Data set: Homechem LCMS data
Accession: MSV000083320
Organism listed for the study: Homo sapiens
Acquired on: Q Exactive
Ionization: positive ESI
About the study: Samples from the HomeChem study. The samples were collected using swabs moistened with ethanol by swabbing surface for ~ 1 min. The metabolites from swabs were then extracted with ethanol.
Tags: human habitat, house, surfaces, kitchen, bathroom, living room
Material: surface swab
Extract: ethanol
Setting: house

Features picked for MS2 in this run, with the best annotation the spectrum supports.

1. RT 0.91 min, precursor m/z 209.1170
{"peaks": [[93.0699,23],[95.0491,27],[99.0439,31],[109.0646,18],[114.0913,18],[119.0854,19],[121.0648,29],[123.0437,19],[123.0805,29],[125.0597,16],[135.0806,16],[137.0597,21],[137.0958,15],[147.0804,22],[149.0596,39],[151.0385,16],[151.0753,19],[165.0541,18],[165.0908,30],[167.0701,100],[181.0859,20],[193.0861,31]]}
Ion formula C12H17O3+; adduct and structure open. Confidence 0.99.
Peaks: 93.0699 C7H9+ | 95.0491 C6H7O+ | 99.0439 C5H7O2+ | 109.0646 C7H9O+ | 119.0854 C9H11+ | 121.0648 C8H9O+ | 123.0437 C7H7O2+ | 125.0597 C7H9O2+ | 137.0597 C8H9O2+ | 137.0958 C9H13O+ | 147.0804 C10H11O+ | 149.0596 C9H9O2+ | 151.0385 C8H7O3+ | 151.0753 C9H11O2+ | 165.0541 C9H9O3+ | 165.0908 C10H13O2+ | 167.0701 C9H11O3+ | 181.0859 C10H13O3+ | 193.0861 C11H13O3+

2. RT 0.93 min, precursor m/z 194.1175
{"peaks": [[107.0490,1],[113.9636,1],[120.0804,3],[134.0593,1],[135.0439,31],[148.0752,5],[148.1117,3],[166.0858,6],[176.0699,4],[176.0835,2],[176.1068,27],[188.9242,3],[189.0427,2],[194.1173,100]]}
C11H16NO2+; most likely C11H15NO2 as [M+H]+. No structure assigned. Confidence 0.84.
Possible structures for C11H15NO2 [M+H]+ (probability): 13% 2-phenyl-2-(propylamino)acetic acid, CCCNC(C(=O)O)c1ccccc1 | 7% 2-phenyl-2-(trimethylazaniumyl)acetate, C[N+](C)(C)C(C(=O)[O-])c1ccccc1 | 80% none of these
Peaks: 107.0490 C7H7O+ | 120.0804 C8H10N+ | 134.0593 C8H8NO+ | 135.0439 C8H7O2+ | 148.0752 C9H10NO+ | 148.1117 C10H14N+ | 166.0858 C9H12NO2+ | 176.1068 C11H14NO+ | 194.1173 C11H16NO2+ (precursor)

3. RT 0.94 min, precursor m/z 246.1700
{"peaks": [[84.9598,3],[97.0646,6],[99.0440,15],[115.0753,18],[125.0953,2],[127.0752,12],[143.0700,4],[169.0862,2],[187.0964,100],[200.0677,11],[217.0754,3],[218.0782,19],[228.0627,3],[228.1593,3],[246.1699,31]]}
Tentative composition C12H24NO4+. Class: Organonitrogen compounds. Confidence 0.90.
Peaks: 97.0646 C6H9O+ | 99.0440 C5H7O2+ | 115.0753 C6H11O2+ | 127.0752 C7H11O2+ | 187.0964 C9H15O4+ | 246.1699 C12H24NO4+ (precursor)

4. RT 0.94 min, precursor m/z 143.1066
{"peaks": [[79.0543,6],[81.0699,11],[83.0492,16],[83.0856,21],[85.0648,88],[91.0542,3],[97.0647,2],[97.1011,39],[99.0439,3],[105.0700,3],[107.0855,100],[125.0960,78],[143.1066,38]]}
C8H15O2+; most likely C8H14O2 as [M+H]+. No structure assigned. Confidence 0.80.
Peaks: 79.0543 C6H7+ | 81.0699 C6H9+ | 83.0492 C5H7O+ | 83.0856 C6H11+ | 85.0648 C5H9O+ | 97.1011 C7H13+ | 107.0855 C8H11+ | 143.1066 C8H15O2+ (precursor)

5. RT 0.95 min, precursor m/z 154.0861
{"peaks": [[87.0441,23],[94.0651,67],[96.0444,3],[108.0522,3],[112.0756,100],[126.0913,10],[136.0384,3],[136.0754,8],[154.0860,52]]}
Ion formula C8H12NO2+; adduct and structure open. Confidence 1.00.
Peaks: 87.0441 C4H7O2+ | 94.0651 C6H8N+ | 112.0756 C6H10NO+ | 126.0913 C7H12NO+ | 136.0754 C8H10NO+ | 154.0860 C8H12NO2+ (precursor)

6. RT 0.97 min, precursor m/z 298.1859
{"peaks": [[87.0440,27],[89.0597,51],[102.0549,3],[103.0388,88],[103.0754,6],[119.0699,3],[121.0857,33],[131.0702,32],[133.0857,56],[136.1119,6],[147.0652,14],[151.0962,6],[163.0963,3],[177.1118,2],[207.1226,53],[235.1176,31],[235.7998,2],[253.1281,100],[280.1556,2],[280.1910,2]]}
C12H28NO7+; most likely C12H24O7 as [M+NH4]+. No structure assigned. Class: Carboxylic acids and derivatives. Confidence 0.97.
Possible structures for C12H24O7 [M+NH4]+ (probability): 48% CCOC(=O)COCCOCCOCCOCCO | 52% none of these
Peaks: 87.0440 C4H7O2+ | 89.0597 C4H9O2+ | 103.0388 C4H7O3+ | 103.0754 C5H11O2+ | 131.0702 C6H11O3+ | 133.0857 C6H13O3+ | 147.0652 C6H11O4+ | 151.0962 C6H15O4+ | 207.1226 C9H19O5+ | 235.1176 C10H19O6+ | 253.1281 C10H21O7+

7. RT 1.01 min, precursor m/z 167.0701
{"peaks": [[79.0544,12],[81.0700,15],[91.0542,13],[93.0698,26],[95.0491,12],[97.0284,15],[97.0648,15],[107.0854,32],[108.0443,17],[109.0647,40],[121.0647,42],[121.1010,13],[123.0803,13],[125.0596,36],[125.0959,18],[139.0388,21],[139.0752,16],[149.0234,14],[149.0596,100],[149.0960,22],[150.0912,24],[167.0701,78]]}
Ion formula C9H11O3+; adduct and structure open. Confidence 1.00.
Peaks: 79.0544 C6H7+ | 81.0700 C6H9+ | 91.0542 C7H7+ | 93.0698 C7H9+ | 95.0491 C6H7O+ | 97.0284 C5H5O2+ | 97.0648 C6H9O+ | 109.0647 C7H9O+ | 121.0647 C8H9O+ | 125.0596 C7H9O2+ | 139.0388 C7H7O3+ | 139.0752 C8H11O2+ | 149.0596 C9H9O2+ | 167.0701 C9H11O3+ (precursor)

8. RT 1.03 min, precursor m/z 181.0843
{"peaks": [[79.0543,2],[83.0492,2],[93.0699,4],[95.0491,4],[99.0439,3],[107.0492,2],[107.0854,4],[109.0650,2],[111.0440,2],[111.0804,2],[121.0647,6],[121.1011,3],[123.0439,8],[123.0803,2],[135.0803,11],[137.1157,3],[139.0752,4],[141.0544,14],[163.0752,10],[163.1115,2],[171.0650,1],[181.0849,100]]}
Ion formula C10H13O3+; adduct and structure open. Confidence 0.91.
Peaks: 79.0543 C6H7+ | 83.0492 C5H7O+ | 93.0699 C7H9+ | 95.0491 C6H7O+ | 99.0439 C5H7O2+ | 107.0492 C7H7O+ | 107.0854 C8H11+ | 109.0650 C7H9O+ | 111.0440 C6H7O2+ | 111.0804 C7H11O+ | 121.0647 C8H9O+ | 123.0439 C7H7O2+ | 139.0752 C8H11O2+ | 141.0544 C7H9O3+ | 163.0752 C10H11O2+ | 181.0849 C10H13O3+ (precursor)
